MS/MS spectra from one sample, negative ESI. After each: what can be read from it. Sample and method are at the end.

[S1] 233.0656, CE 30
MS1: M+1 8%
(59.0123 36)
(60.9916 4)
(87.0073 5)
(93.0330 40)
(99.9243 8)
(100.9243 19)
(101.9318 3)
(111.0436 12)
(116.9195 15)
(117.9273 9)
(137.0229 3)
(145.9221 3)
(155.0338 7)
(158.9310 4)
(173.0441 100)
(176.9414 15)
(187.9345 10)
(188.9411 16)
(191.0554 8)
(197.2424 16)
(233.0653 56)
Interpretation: The ion is C9H13O7-. RT 8.8 min.
Assigned peaks: 233.0653 = C9H13O7- (precursor) | 191.0554 = C7H11O6- loss of C2H2O | 173.0441 = C7H9O5- loss of C2H4O2 | 155.0338 = C7H7O4- loss of C2H6O3 | 111.0436 = C6H7O2- loss of C3H6O5 | 93.0330 = C6H5O- loss of C3H8O6 | 87.0073 = C3H3O3- loss of C6H10O4 | 59.0123 = C2H3O2- loss of C7H10O5

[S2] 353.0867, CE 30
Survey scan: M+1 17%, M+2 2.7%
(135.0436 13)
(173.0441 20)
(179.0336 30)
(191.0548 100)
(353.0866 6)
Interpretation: Neutral formula C16H18O9 ([M-H]-); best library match Chlorogenic Acid, SMILES O=C(C=Cc1ccc(O)c(O)c1)OC1CC(O)(C(=O)O)CC(O)C1O. Could also be Cryptochlorogenic acid (O=C(C=Cc1ccc(O)c(O)c1)OC1C(O)CC(O)(C(=O)O)CC1O). RT 8.8 min.
Assigned peaks: 353.0866 = C16H17O9- (precursor) | 191.0548 = C7H11O6- loss of C9H6O3 | 179.0336 = C9H7O4- loss of C7H10O5 | 173.0441 = C7H9O5- loss of C9H8O4 | 135.0436 = C8H7O2-

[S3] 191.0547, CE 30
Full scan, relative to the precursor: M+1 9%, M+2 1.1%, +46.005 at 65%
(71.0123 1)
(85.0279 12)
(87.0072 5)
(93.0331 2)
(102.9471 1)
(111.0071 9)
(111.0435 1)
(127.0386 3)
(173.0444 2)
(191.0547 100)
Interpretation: The ion is C7H11O6-. Likely class: Organooxygen compounds. RT 8.8 min.
Assigned peaks: 191.0547 = C7H11O6- (precursor) | 173.0444 = C7H9O5- loss of H2O | 127.0386 = C6H7O3- loss of CH2O2 + H2O | 111.0435 = C6H7O2- loss of CH4O4 | 111.0071 = C5H3O3- loss of C2H8O3 | 93.0331 = C6H5O- loss of CH6O5 | 87.0072 = C3H3O3- loss of C4H8O3 | 85.0279 = C4H5O2- loss of C3H6O4 | 71.0123 = C3H3O2- loss of C4H8O4

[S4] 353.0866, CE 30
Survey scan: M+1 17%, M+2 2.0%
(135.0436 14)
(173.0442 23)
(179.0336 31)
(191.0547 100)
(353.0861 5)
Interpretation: [M-H]- of Chlorogenic Acid (C16H18O9); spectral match. O=C(C=Cc1ccc(O)c(O)c1)OC1CC(O)(C(=O)O)CC(O)C1O Ambiguous: Cryptochlorogenic acid (O=C(C=Cc1ccc(O)c(O)c1)OC1C(O)CC(O)(C(=O)O)CC1O) fits too. RT 8.7 min.
Assigned peaks: 353.0861 = C16H17O9- (precursor) | 191.0547 = C7H11O6- loss of C9H6O3 | 179.0336 = C9H7O4- loss of C7H10O5 | 173.0442 = C7H9O5- loss of C9H8O4 | 135.0436 = C8H7O2-

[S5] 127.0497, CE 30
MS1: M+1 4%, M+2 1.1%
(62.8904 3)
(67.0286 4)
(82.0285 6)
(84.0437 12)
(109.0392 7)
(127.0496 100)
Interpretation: The ion is C5H7N2O2-. May be an in-source fragment. RT 8.8 min.
Assigned peaks: 127.0496 = C5H7N2O2- (precursor) | 109.0392 = C5H5N2O- loss of H2O | 84.0437 = C4H6NO- loss of HNCO | 82.0285 = C4H4NO- loss of CH3NO | 67.0286 = C3H3N2- loss of C2H4O2

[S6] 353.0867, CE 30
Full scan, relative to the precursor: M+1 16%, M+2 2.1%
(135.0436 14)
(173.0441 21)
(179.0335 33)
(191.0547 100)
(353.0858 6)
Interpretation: Neutral formula C16H18O9 ([M-H]-); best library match Chlorogenic Acid, SMILES O=C(C=Cc1ccc(O)c(O)c1)OC1CC(O)(C(=O)O)CC(O)C1O. The spectrum does not separate it from Cryptochlorogenic acid (O=C(C=Cc1ccc(O)c(O)c1)OC1C(O)CC(O)(C(=O)O)CC1O). RT 8.9 min.
Assigned peaks: 353.0858 = C16H17O9- (precursor) | 191.0547 = C7H11O6- loss of C9H6O3 | 179.0335 = C9H7O4- loss of C7H10O5 | 173.0441 = C7H9O5- loss of C9H8O4 | 135.0436 = C8H7O2-

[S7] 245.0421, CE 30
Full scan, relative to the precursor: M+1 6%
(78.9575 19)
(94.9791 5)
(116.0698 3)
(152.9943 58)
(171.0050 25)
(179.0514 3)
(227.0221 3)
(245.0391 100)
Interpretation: The ion is C6H14O8P-. RT 8.7 min.
Assigned peaks: 245.0391 = C6H14O8P- (precursor) | 171.0050 = C3H8O6P- loss of C3H6O2 | 152.9943 = C3H6O5P- loss of C3H8O3 | 78.9575 = O3P- loss of C6H14O5

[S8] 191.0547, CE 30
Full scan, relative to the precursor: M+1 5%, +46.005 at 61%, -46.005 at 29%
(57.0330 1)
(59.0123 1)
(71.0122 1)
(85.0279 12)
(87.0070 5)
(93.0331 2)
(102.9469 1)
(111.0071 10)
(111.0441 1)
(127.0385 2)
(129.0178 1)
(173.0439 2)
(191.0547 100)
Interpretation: C7H12O6, [M-H]-: Quinic acid or an isomer (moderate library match). O=C(O)C1(O)CC(O)C(O)C(O)C1 May be an in-source fragment of S4. RT 8.7 min.
Assigned peaks: 191.0547 = C7H11O6- (precursor) | 173.0439 = C7H9O5- loss of H2O | 127.0385 = C6H7O3- loss of CH2O2 + H2O | 111.0441 = C6H7O2- loss of CH4O4 | 93.0331 = C6H5O- loss of CH6O5 | 87.0070 = C3H3O3- loss of C4H8O3 | 85.0279 = C4H5O2- loss of C3H6O4 | 71.0122 = C3H3O2- loss of C4H8O4 | 59.0123 = C2H3O2- loss of C5H8O4

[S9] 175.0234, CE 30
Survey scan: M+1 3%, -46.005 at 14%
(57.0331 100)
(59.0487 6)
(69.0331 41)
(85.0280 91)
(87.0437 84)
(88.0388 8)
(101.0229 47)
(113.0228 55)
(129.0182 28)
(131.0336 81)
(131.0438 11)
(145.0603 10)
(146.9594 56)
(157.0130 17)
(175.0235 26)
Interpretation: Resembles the [M-H]- spectrum of 2-Hydroxyglutaric acid (O=C(O)CCC(O)C(=O)O, m/z 147.0299); the precursor differs by +CO. That gives C6H8O6 ([M-H]-). The link is tentative. RT 8.9 min.
Assigned peaks: 175.0235 = C6H7O6- (precursor) | 157.0130 = C6H5O5- loss of H2O | 131.0336 = C5H7O4- loss of CO2 | 129.0182 = C5H5O4- loss of CH2O2 | 113.0228 = C5H5O3- loss of CH2O3 | 101.0229 = C4H5O3- loss of C2H2O3 | 87.0437 = C4H7O2- loss of C2O4 | 85.0280 = C4H5O2- loss of C2H2O4 | 69.0331 = C4H5O- loss of C2H2O5 | 59.0487 = C3H7O- loss of C3O5 | 57.0331 = C3H5O- loss of C3H2O5

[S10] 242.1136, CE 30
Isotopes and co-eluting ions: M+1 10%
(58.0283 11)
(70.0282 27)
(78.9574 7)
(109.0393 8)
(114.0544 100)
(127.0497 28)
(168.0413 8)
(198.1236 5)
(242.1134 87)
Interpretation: The ion is C10H16N3O4-. RT 8.7 min.
Assigned peaks: 242.1134 = C10H16N3O4- (precursor) | 198.1236 = C9H16N3O2- loss of CO2 | 127.0497 = C5H7N2O2- loss of C5H9NO2 | 114.0544 = C5H8NO2- loss of C5H8N2O2 | 109.0393 = C5H5N2O- loss of C5H11NO3 | 70.0282 = C3H4NO- loss of C7H12N2O3 | 58.0283 = C2H4NO- loss of C8H12N2O3

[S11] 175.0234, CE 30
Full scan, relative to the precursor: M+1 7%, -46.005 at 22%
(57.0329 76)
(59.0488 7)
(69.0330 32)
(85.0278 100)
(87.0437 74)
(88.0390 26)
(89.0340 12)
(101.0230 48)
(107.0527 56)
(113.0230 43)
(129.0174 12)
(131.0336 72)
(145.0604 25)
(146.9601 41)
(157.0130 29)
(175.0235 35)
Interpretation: The ion is C6H7O6-. RT 8.8 min.
Assigned peaks: 175.0235 = C6H7O6- (precursor) | 157.0130 = C6H5O5- loss of H2O | 131.0336 = C5H7O4- loss of CO2 | 129.0174 = C5H5O4- loss of CH2O2 | 113.0230 = C5H5O3- loss of CH2O3 | 101.0230 = C4H5O3- loss of C2H2O3 | 87.0437 = C4H7O2- loss of C2O4 | 85.0278 = C4H5O2- loss of C2H2O4 | 69.0330 = C4H5O- loss of C2H2O5 | 59.0488 = C3H7O- loss of C3O5 | 57.0329 = C3H5O- loss of C3H2O5

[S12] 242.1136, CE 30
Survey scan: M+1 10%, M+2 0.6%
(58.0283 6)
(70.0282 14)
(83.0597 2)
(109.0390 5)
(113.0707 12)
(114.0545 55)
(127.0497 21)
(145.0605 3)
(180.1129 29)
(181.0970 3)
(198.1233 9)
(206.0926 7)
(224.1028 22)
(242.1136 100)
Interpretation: The ion is C10H16N3O4-. Likely class: Carboxylic acids and derivatives. RT 8.8 min.
Assigned peaks: 242.1136 = C10H16N3O4- (precursor) | 224.1028 = C10H14N3O3- loss of H2O | 206.0926 = C10H12N3O2- loss of 2 H2O | 198.1233 = C9H16N3O2- loss of CO2 | 181.0970 = C9H13N2O2- loss of CH3NO2 | 180.1129 = C9H14N3O- loss of CH2O3 | 145.0605 = C5H9N2O3- loss of C5H7NO | 127.0497 = C5H7N2O2- loss of C5H9NO2 | 114.0545 = C5H8NO2- loss of C5H8N2O2 | 113.0707 = C5H9N2O- loss of C5H7NO3 | 109.0390 = C5H5N2O- loss of C5H11NO3 | 70.0282 = C3H4NO- loss of C7H12N2O3 | 58.0283 = C2H4NO- loss of C8H12N2O3

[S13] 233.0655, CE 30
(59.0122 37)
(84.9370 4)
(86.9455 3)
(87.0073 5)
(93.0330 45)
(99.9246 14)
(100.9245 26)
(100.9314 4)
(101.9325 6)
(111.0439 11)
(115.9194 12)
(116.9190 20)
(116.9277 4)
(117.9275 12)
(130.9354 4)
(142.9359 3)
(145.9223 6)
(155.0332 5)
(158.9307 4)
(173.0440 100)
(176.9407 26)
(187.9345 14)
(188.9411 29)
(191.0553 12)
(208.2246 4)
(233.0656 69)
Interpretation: The ion is C9H13O7-. Likely class: Organooxygen compounds. RT 8.7 min.
Assigned peaks: 233.0656 = C9H13O7- (precursor) | 191.0553 = C7H11O6- loss of C2H2O | 173.0440 = C7H9O5- loss of C2H4O2 | 155.0332 = C7H7O4- loss of C2H6O3 | 111.0439 = C6H7O2- loss of C3H6O5 | 93.0330 = C6H5O- loss of C3H8O6 | 87.0073 = C3H3O3- loss of C6H10O4 | 59.0122 = C2H3O2- loss of C7H10O5

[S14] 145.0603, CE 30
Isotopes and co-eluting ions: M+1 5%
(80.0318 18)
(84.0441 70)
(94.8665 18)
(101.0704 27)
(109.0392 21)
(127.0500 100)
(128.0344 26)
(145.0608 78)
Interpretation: The ion is C5H9N2O3-. Likely class: Carboxylic acids and derivatives. May be an in-source fragment. RT 8.8 min.
Assigned peaks: 145.0608 = C5H9N2O3- (precursor) | 128.0344 = C5H6NO3- loss of NH3 | 127.0500 = C5H7N2O2- loss of H2O | 109.0392 = C5H5N2O- loss of 2 H2O | 101.0704 = C4H9N2O- loss of CO2 | 84.0441 = C4H6NO- loss of CH3NO2

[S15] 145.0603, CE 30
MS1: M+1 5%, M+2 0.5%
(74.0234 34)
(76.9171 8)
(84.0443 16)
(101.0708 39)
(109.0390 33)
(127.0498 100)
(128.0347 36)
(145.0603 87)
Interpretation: Glutamine, C5H10N2O3, [M-H]-, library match (level 2). SMILES N=C(O)CCC(N)C(=O)O. RT 8.8 min.
Assigned peaks: 145.0603 = C5H9N2O3- (precursor) | 128.0347 = C5H6NO3- loss of NH3 | 127.0498 = C5H7N2O2- loss of H2O | 109.0390 = C5H5N2O- loss of 2 H2O | 101.0708 = C4H9N2O- loss of CO2 | 84.0443 = C4H6NO- loss of CH3NO2 | 74.0234 = C2H4NO2- glycinate

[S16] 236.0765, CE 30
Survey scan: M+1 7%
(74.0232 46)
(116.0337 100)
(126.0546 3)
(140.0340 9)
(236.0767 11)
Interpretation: Ion C8H14NO7-, likely [M-H]- of C8H15NO7; structure open. RT 8.7 min.
Assigned peaks: 236.0767 = C8H14NO7- (precursor) | 140.0340 = C6H6NO3- loss of C2H8O4 | 116.0337 = C4H6NO3- loss of C4H8O4 | 74.0232 = C2H4NO2- loss of C6H10O5
Possible structures for C8H15NO7 [M-H]- (probability): N-acetyl-glucosaminic acid, CC(=O)NC(C(=O)O)C(O)C(O)C(O)CO: 37% | NC(C(=O)O)C1OC(CO)C(O)C(O)C1O: 7% | O=C(O)CNC1OC(CO)C(O)C(O)C1O: 7% | none of these: 49%

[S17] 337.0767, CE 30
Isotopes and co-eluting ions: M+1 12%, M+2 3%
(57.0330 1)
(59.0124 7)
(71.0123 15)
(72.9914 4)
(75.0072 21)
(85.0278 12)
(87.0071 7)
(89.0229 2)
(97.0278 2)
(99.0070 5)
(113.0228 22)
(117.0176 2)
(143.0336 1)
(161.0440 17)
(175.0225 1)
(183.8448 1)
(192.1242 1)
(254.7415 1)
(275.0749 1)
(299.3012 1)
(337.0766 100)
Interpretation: Ion C12H17O11-, likely [M-H]- of C12H18O11; structure open. RT 8.9 min.
Assigned peaks: 337.0766 = C12H17O11- (precursor) | 275.0749 = C11H15O8- loss of CH2O3 | 175.0225 = C6H7O6- loss of C6H10O5 | 161.0440 = C6H9O5- loss of C6H8O6 | 143.0336 = C6H7O4- loss of C6H10O7 | 117.0176 = C4H5O4- | 113.0228 = C5H5O3- | 99.0070 = C4H3O3- | 97.0278 = C5H5O2- | 89.0229 = C3H5O3- | 87.0071 = C3H3O3- | 85.0278 = C4H5O2- | 75.0072 = C2H3O3- | 72.9914 = C2HO3- | 71.0123 = C3H3O2- | 59.0124 = C2H3O2- | 57.0330 = C3H5O-

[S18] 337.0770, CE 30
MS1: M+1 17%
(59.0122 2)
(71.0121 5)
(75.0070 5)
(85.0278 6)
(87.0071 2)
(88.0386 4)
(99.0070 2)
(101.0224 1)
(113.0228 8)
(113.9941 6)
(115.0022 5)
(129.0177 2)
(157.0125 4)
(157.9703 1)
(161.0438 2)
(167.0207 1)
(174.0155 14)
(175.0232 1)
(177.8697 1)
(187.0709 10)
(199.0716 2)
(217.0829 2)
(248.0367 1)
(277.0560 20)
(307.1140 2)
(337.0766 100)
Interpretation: The ion is C12H17O11-. RT 8.7 min.
Assigned peaks: 337.0766 = C12H17O11- (precursor) | 277.0560 = C10H13O9- loss of C2H4O2 | 175.0232 = C6H7O6- loss of C6H10O5 | 174.0155 = C6H6O6-• | 161.0438 = C6H9O5- loss of C6H8O6 | 157.0125 = C6H5O5- loss of C6H12O6 | 129.0177 = C5H5O4- | 115.0022 = C4H3O4- | 113.9941 = C4H2O4-• | 113.0228 = C5H5O3- | 101.0224 = C4H5O3- | 99.0070 = C4H3O3- | 87.0071 = C3H3O3- | 85.0278 = C4H5O2- | 75.0070 = C2H3O3- | 71.0121 = C3H3O2- | 59.0122 = C2H3O2-

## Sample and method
Sample origin: Homo sapiens
Instrument: Thermo Q Exactive Plus Orbitrap
Study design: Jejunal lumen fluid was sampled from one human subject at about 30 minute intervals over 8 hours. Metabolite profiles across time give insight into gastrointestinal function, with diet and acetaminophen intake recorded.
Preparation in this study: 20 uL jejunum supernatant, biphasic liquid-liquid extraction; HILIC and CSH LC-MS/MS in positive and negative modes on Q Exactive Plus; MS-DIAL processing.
Material: jejunum lumen supernatant
Time: time point 11
Method: HILIC, negative mode
This injection: factor: Time point 11
Dataset: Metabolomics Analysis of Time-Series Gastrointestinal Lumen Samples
